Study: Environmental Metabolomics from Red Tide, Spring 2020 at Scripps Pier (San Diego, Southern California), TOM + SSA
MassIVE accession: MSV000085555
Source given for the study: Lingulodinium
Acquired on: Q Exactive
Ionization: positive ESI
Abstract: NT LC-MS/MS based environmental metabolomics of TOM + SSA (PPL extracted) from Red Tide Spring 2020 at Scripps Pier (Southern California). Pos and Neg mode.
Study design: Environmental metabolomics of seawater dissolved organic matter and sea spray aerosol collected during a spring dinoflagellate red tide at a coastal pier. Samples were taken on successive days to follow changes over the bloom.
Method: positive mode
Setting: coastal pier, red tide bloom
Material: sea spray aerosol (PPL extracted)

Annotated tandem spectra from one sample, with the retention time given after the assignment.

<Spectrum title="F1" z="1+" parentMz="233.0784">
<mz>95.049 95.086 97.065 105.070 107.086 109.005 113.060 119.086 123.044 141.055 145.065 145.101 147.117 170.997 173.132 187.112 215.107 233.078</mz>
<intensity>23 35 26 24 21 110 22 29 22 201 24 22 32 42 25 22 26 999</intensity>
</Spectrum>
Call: The ion is C11H14NaO4+. This ion alone may not settle the call. It comes off at 5.7 min.
Annotated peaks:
m/z 95.049 C6H7O+
m/z 95.086 C7H11+
m/z 97.065 C6H9O+
m/z 105.070 C8H9+
m/z 107.086 C8H11+
m/z 113.060 C6H9O2+
m/z 119.086 C9H11+
m/z 123.044 C7H7O2+
m/z 141.055 C7H9O3+ (C4H5NaO lost)
m/z 145.065 C10H9O+ (CH5NaO3 lost)
m/z 233.078 precursor

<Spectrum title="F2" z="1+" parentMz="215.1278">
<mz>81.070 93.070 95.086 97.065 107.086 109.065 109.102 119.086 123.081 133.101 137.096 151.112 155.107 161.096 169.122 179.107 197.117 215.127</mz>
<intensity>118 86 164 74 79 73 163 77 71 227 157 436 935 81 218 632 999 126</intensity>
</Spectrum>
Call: The ion is C11H19O4+. It comes off at 5.4 min.
Annotated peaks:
m/z 81.070 C6H9+
m/z 93.070 C7H9+
m/z 95.086 C7H11+
m/z 97.065 C6H9O+
m/z 107.086 C8H11+
m/z 109.065 C7H9O+
m/z 109.102 C8H13+
m/z 119.086 C9H11+ (C2H8O4 lost)
m/z 123.081 C8H11O+ (C3H8O3 lost)
m/z 133.101 C10H13+ (CH6O4 lost)
m/z 137.096 C9H13O+ (C2H6O3 lost)
m/z 151.112 C10H15O+ (CH2O2 + H2O lost)
m/z 155.107 C9H15O2+ (C2H4O2 lost)
m/z 161.096 C11H13O+ (3 H2O lost)
m/z 169.122 C10H17O2+ (CH2O2 lost)
m/z 179.107 C11H15O2+ (2 H2O lost)
m/z 197.117 C11H17O3+ (H2O lost)
m/z 215.127 precursor

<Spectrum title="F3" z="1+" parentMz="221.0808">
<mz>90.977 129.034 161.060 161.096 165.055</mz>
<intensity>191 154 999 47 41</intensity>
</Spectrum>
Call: The ion is C12H13O4+. It comes off at 6.5 min.
Annotated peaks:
m/z 129.034 C9H5O+ (C3H8O3 lost)
m/z 161.060 C10H9O2+ (C2H4O2 lost)
m/z 165.055 C9H9O3+ (C3H4O lost)
Possible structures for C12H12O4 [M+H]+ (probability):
dimethyl cubane-1,4-dicarboxylate, COC(=O)C12C3C4C1C1C2C3C41C(=O)OC 14%
something else 86%

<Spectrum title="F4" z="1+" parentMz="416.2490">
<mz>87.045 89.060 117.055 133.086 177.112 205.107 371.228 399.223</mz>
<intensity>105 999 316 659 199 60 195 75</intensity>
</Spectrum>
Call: Likely formula C17H34O10 ([M+NH4]+, ion C17H38NO10+). It comes off at 4.2 min.
Annotated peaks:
m/z 87.045 C4H7O2+
m/z 89.060 C4H9O2+
m/z 117.055 C5H9O3+
m/z 133.086 C6H13O3+
m/z 177.112 C8H17O4+
m/z 205.107 C9H17O5+
m/z 371.228 C16H35O9+ (CH3NO lost)
m/z 399.223 C17H35O10+ (NH3 lost)
Possible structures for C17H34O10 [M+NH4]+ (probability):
O=COCCOCCOCCOCCOCCOCCOCCOCCO (in silico) 20%
something else 80%

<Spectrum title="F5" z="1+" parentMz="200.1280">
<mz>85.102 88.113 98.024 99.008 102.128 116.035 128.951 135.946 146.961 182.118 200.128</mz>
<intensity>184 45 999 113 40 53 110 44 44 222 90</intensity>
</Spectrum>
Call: The ion is C10H18NO3+. Class: Fatty Acyls. It comes off at 7.2 min.
Annotated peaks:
m/z 85.102 C6H13+
m/z 88.113 C5H14N+
m/z 98.024 C4H4NO2+
m/z 99.008 C4H3O3+
m/z 102.128 C6H16N+ (C4H2O3 lost)
m/z 116.035 C4H6NO3+ (C6H12 lost)
m/z 182.118 C10H16NO2+ (H2O lost)
m/z 200.128 precursor

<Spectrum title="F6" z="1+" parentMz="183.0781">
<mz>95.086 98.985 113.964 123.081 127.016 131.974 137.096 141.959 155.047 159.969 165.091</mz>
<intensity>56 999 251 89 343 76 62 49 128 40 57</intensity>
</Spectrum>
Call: Triethyl phosphate, CCOP(=O)(OCC)OCC; C6H15O4P, [M+H]+. No standard was run. Class: Organic phosphoric acids and derivatives. It comes off at 5.3 min.
Annotated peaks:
m/z 98.985 H4O4P+ (C6H12 lost)
m/z 127.016 C2H8O4P+ (C4H8 lost)
m/z 155.047 C4H12O4P+ (C2H4 lost)
Possible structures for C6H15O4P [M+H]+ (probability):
Triethyl phosphate, CCOP(=O)(OCC)OCC 95%
something else 5%

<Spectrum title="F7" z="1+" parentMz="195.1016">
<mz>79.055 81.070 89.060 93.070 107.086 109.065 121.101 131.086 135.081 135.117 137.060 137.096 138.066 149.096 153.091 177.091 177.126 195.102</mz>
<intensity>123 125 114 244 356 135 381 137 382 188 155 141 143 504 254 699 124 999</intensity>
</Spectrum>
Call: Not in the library, but it fragments like Terrecyclic Acid (C=C1C(=O)CC2C3CCC(C(=O)O)C12CC3(C)C) offset by -54.0470 = -C4H6. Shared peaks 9, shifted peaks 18. Ion C11H15O3+, neutral C11H14O3. The scaffold is a hypothesis. It comes off at 4.7 min.
Annotated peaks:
m/z 79.055 C6H7+
m/z 81.070 C6H9+
m/z 93.070 C7H9+
m/z 107.086 C8H11+ (C3H4O3 lost)
m/z 109.065 C7H9O+ (C4H6O2 lost)
m/z 121.101 C9H13+ (C2H2O3 lost)
m/z 131.086 C10H11+ (CH2O2 + H2O lost)
m/z 135.081 C9H11O+ (C2H4O2 lost)
m/z 149.096 C10H13O+ (CH2O2 lost)
m/z 153.091 C9H13O2+ (C2H2O lost)
m/z 177.091 C11H13O2+ (H2O lost)
m/z 195.102 precursor

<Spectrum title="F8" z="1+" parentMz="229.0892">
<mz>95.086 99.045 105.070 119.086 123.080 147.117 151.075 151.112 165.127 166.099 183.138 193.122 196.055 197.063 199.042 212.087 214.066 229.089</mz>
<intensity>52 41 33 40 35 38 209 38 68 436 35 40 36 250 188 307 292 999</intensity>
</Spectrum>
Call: Likely formula C11H16O3S ([M+H]+, ion C11H17O3S+). Class: Benzene and substituted derivatives. It comes off at 7.3 min.
Annotated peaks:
m/z 95.086 C7H11+
m/z 99.045 C5H7O2+
m/z 105.070 C8H9+
m/z 119.086 C9H11+
m/z 123.080 C8H11O+
m/z 147.117 C11H15+ (H2O3S lost)
m/z 151.075 C9H11O2+ (C2H6OS lost)
m/z 151.112 C10H15O+ (CH2O2S lost)
m/z 165.127 C11H17O+ (O2S lost)
m/z 166.099 C10H14O2+•
m/z 197.063 C10H13O2S+ (CH4O lost)
m/z 199.042 C9H11O3S+ (C2H6 lost)
m/z 212.087 C11H16O2S+•
m/z 214.066 C10H14O3S+•
m/z 229.089 precursor

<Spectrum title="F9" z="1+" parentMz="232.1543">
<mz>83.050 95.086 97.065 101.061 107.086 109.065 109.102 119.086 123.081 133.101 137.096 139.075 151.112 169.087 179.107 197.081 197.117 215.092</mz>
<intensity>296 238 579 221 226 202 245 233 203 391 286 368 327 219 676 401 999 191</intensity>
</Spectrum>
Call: Likely formula C11H18O4 ([M+NH4]+, ion C11H22NO4+). It comes off at 3.5 min.
Annotated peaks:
m/z 83.050 C5H7O+
m/z 95.086 C7H11+
m/z 97.065 C6H9O+
m/z 101.061 C5H9O2+
m/z 107.086 C8H11+
m/z 109.065 C7H9O+
m/z 109.102 C8H13+
m/z 119.086 C9H11+
m/z 123.081 C8H11O+
m/z 133.101 C10H13+ (CH9NO4 lost)
m/z 137.096 C9H13O+ (C2H9NO3 lost)
m/z 139.075 C8H11O2+ (C3H11NO2 lost)
m/z 151.112 C10H15O+ (CH7NO3 lost)
m/z 169.087 C9H13O3+ (C2H9NO lost)
m/z 179.107 C11H15O2+ (2 H2O + NH3 lost)
m/z 197.117 C11H17O3+ (H2O + NH3 lost)

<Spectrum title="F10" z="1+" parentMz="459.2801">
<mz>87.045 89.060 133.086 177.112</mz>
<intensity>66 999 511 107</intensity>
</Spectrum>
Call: decaethylene glycol, OCCOCCOCCOCCOCCOCCOCCOCCOCCOCCO; C20H42O11, [M+H]+. No standard was run. Class: Organooxygen compounds. It comes off at 4.0 min.
Annotated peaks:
m/z 87.045 C4H7O2+
m/z 89.060 C4H9O2+ (*CCOCCO)
m/z 133.086 C6H13O3+ (*CCOCCOCCO)
Possible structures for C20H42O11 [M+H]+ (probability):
decaethylene glycol, OCCOCCOCCOCCOCCOCCOCCOCCOCCOCCO 91%
something else 9%

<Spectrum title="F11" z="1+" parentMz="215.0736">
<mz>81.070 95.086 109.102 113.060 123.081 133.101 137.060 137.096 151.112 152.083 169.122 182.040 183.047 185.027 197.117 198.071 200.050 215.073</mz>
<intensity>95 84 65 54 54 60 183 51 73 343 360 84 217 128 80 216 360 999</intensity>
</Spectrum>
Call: Likely formula C10H14O3S ([M+H]+, ion C10H15O3S+). It comes off at 6.1 min.
Annotated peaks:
m/z 81.070 C6H9+
m/z 95.086 C7H11+
m/z 109.102 C8H13+
m/z 113.060 C6H9O2+
m/z 123.081 C8H11O+ (C2H4O2S lost)
m/z 133.101 C10H13+ (H2O3S lost)
m/z 137.060 C8H9O2+ (C2H6OS lost)
m/z 137.096 C9H13O+ (CH2O2S lost)
m/z 151.112 C10H15O+ (O2S lost)
m/z 152.083 C9H12O2+•
m/z 182.040 C9H10O2S+•
m/z 183.047 C9H11O2S+ (CH4O lost)
m/z 185.027 C8H9O3S+ (C2H6 lost)
m/z 198.071 C10H14O2S+•
m/z 200.050 C9H12O3S+•
m/z 215.073 precursor
Possible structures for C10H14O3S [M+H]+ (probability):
Tolmesoxide, COc1cc(C)c([S+](C)[O-])cc1OC 17%
something else 83%

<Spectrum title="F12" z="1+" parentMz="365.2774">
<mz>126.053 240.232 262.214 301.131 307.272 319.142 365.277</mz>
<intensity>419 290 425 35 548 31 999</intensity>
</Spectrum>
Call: Lauramidopropyl betaine, CCCCCCCCCCCC(=O)NCCC[N+](C)(C)CC(=O)[O-] or a close isomer (C19H38N2O3, [M+Na]+). Class: Carboxylic acids and derivatives. It comes off at 8.5 min.
Annotated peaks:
m/z 126.053 C4H9NNaO2+
m/z 240.232 C15H30NO+
m/z 262.214 C15H29NNaO+
m/z 307.272 C17H36N2NaO+ (C2H2O2 lost)
m/z 365.277 precursor
Possible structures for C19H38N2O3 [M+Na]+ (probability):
Lauramidopropyl betaine, CCCCCCCCCCCC(=O)NCCC[N+](C)(C)CC(=O)[O-] 93%
something else 7%

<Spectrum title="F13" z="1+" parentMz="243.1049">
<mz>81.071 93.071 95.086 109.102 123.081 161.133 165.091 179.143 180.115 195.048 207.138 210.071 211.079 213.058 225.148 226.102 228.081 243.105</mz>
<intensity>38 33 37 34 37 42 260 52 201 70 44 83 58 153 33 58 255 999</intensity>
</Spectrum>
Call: Likely formula C12H18O3S ([M+H]+, ion C12H19O3S+). It comes off at 6.8 min.
Annotated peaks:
m/z 81.071 C6H9+
m/z 93.071 C7H9+
m/z 95.086 C7H11+
m/z 109.102 C8H13+
m/z 123.081 C8H11O+
m/z 161.133 C12H17+ (H2O3S lost)
m/z 165.091 C10H13O2+ (C2H6OS lost)
m/z 179.143 C12H19O+ (O2S lost)
m/z 180.115 C11H16O2+•
m/z 195.048 C10H11O2S+ (C2H8O lost)
m/z 210.071 C11H14O2S+•
m/z 211.079 C11H15O2S+ (CH4O lost)
m/z 213.058 C10H13O3S+ (C2H6 lost)
m/z 226.102 C12H18O2S+•
m/z 228.081 C11H16O3S+•
m/z 243.105 precursor

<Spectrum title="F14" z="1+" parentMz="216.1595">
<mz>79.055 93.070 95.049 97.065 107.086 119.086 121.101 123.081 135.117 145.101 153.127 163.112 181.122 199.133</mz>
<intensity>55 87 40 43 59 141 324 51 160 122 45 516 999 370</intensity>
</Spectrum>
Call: Likely formula C11H18O3 ([M+NH4]+, ion C11H22NO3+). It comes off at 5.9 min.
Annotated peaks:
m/z 79.055 C6H7+
m/z 93.070 C7H9+
m/z 95.049 C6H7O+
m/z 97.065 C6H9O+
m/z 107.086 C8H11+
m/z 119.086 C9H11+ (C2H11NO3 lost)
m/z 121.101 C9H13+ (C2H9NO3 lost)
m/z 123.081 C8H11O+ (C3H11NO2 lost)
m/z 135.117 C10H15+ (CH7NO3 lost)
m/z 145.101 C11H13+ (H9NO3 lost)
m/z 153.127 C10H17O+ (CH5NO2 lost)
m/z 163.112 C11H15O+ (2 H2O + NH3 lost)
m/z 181.122 C11H17O2+ (H2O + NH3 lost)
m/z 199.133 C11H19O3+ (NH3 lost)
Possible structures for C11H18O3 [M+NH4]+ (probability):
5-(6-oxoheptyl)oxolan-2-one, CC(=O)CCCCCC1CCC(=O)O1 30%
undecane-2,5,10-trione, CC(=O)CCCCC(=O)CCC(C)=O 12%
CC(=O)CCCCC1OC(=O)CC1C (in silico) 4%
something else 54%

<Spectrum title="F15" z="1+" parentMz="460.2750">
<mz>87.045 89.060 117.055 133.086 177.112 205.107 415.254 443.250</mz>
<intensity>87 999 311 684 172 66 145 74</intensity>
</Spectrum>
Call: Likely formula C19H38O11 ([M+NH4]+, ion C19H42NO11+). Class: Carboxylic acids and derivatives. It comes off at 4.5 min.
Annotated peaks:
m/z 87.045 C4H7O2+
m/z 89.060 C4H9O2+
m/z 117.055 C5H9O3+
m/z 133.086 C6H13O3+
m/z 177.112 C8H17O4+
m/z 205.107 C9H17O5+
m/z 415.254 C18H39O10+ (CH3NO lost)
m/z 443.250 C19H39O11+ (NH3 lost)
Possible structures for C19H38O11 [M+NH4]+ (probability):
O=COCCOCCOCCOCCOCCOCCOCCOCCOCCO (in silico) 18%
O=C(O)CCOCCOCCOCCOCCOCCOCCOCCOCCO 12%
something else 70%

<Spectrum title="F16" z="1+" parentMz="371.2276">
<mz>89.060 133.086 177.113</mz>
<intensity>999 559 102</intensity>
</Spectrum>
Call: Octaethylene glycol, OCCOCCOCCOCCOCCOCCOCCOCCO; C16H34O9, [M+H]+. No standard was run. Class: Organooxygen compounds. It comes off at 3.5 min.
Annotated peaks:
m/z 89.060 C4H9O2+ (*CCOCCO)
m/z 133.086 C6H13O3+ (*CCOCCOCCO)
m/z 177.113 C8H17O4+ (*CCOCCOCCOCCO)
Possible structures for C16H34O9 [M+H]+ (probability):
Octaethylene glycol, OCCOCCOCCOCCOCCOCCOCCOCCO 91%
something else 9%

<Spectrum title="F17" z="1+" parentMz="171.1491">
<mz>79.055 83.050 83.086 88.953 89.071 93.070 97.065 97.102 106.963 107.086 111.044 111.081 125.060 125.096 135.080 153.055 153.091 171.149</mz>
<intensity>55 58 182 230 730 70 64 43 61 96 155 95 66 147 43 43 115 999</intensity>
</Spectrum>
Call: Likely formula C9H18N2O ([M+H]+, ion C9H19N2O+). It comes off at 5.3 min.
Annotated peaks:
m/z 79.055 C6H7+ (C3H12N2O lost)
m/z 83.050 C5H7O+ (C4H12N2 lost)
m/z 83.086 C6H11+ (C3H8N2O lost)
m/z 89.071 C3H9N2O+ (C6H10 lost)
m/z 93.070 C7H9+ (C2H10N2O lost)
m/z 97.065 C6H9O+ (C3H10N2 lost)
m/z 97.102 C7H13+ (C2H6N2O lost)
m/z 107.086 C8H11+ (CH8N2O lost)
m/z 111.081 C7H11O+ (C2H8N2 lost)
m/z 125.096 C8H13O+ (CH6N2 lost)
m/z 171.149 precursor

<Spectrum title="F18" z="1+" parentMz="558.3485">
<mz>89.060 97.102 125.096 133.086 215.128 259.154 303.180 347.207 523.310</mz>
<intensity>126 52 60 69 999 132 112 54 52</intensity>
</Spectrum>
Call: Likely formula C25H48O12 ([M+NH4]+, ion C25H52NO12+). It comes off at 6.6 min.
Annotated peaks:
m/z 89.060 C4H9O2+
m/z 97.102 C7H13+
m/z 125.096 C8H13O+
m/z 133.086 C6H13O3+
m/z 215.128 C11H19O4+
m/z 259.154 C13H23O5+
m/z 303.180 C15H27O6+
Possible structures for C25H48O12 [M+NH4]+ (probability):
O=C(O)CCCCCCCC(=O)OCCOCCOCCOCCOCCOCCOCCOCCO (in silico) 13%
O=C(CCCCCCCC(=O)OCCOCCOCCOCCO)OCCOCCOCCOCCO (in silico) 9%
something else 78%

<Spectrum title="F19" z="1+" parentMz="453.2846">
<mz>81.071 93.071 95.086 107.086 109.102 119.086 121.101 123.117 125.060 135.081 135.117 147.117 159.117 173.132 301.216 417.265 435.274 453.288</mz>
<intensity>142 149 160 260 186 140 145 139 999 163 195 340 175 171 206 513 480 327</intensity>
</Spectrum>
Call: The ion is C25H41O7+. It comes off at 7.8 min.
Annotated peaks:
m/z 81.071 C6H9+
m/z 93.071 C7H9+
m/z 95.086 C7H11+
m/z 107.086 C8H11+
m/z 109.102 C8H13+
m/z 119.086 C9H11+
m/z 121.101 C9H13+
m/z 123.117 C9H15+
m/z 125.060 C7H9O2+
m/z 135.081 C9H11O+
m/z 135.117 C10H15+
m/z 147.117 C11H15+
m/z 159.117 C12H15+
m/z 173.132 C13H17+
m/z 301.216 C20H29O2+
m/z 417.265 C25H37O5+ (2 H2O lost)
m/z 453.288 precursor

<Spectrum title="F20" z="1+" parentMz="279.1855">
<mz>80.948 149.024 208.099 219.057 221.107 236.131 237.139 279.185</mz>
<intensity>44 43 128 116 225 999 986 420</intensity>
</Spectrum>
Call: Likely formula C19H22N2 ([M+H]+, ion C19H23N2+). It comes off at 8.0 min.
Annotated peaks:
m/z 208.099 C14H12N2+•
m/z 221.107 C15H13N2+ (C4H10 lost)
m/z 236.131 C16H16N2+•
m/z 237.139 C16H17N2+ (C3H6 lost)
m/z 279.185 precursor
Possible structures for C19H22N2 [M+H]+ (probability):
CCN(c1ccc(-c2cc3ccccc3[nH]2)cc1)C(C)C (in silico) 10%
something else 90%

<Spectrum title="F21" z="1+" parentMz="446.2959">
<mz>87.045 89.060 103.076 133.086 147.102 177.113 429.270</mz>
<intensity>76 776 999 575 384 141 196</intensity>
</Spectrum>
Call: Likely formula C19H40O10 ([M+NH4]+, ion C19H44NO10+). Class: Organooxygen compounds. It comes off at 4.4 min.
Annotated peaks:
m/z 87.045 C4H7O2+
m/z 89.060 C4H9O2+
m/z 103.076 C5H11O2+
m/z 133.086 C6H13O3+
m/z 147.102 C7H15O3+
m/z 177.113 C8H17O4+
m/z 429.270 C19H41O10+ (NH3 lost)
Possible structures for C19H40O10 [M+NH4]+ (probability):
nonaethylene glycol monomethyl ether, COCCOCCOCCOCCOCCOCCOCCOCCOCCO 50%
something else 50%

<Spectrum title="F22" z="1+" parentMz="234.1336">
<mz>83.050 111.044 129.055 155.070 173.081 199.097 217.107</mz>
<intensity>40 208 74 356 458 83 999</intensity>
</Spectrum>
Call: The ion is C10H20NO5+. It comes off at 4.6 min.
Annotated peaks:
m/z 83.050 C5H7O+
m/z 111.044 C6H7O2+
m/z 129.055 C6H9O3+
m/z 155.070 C8H11O3+ (C2H9NO2 lost)
m/z 173.081 C8H13O4+ (C2H7NO lost)
m/z 199.097 C10H15O4+ (H2O + NH3 lost)
m/z 217.107 C10H17O5+ (NH3 lost)
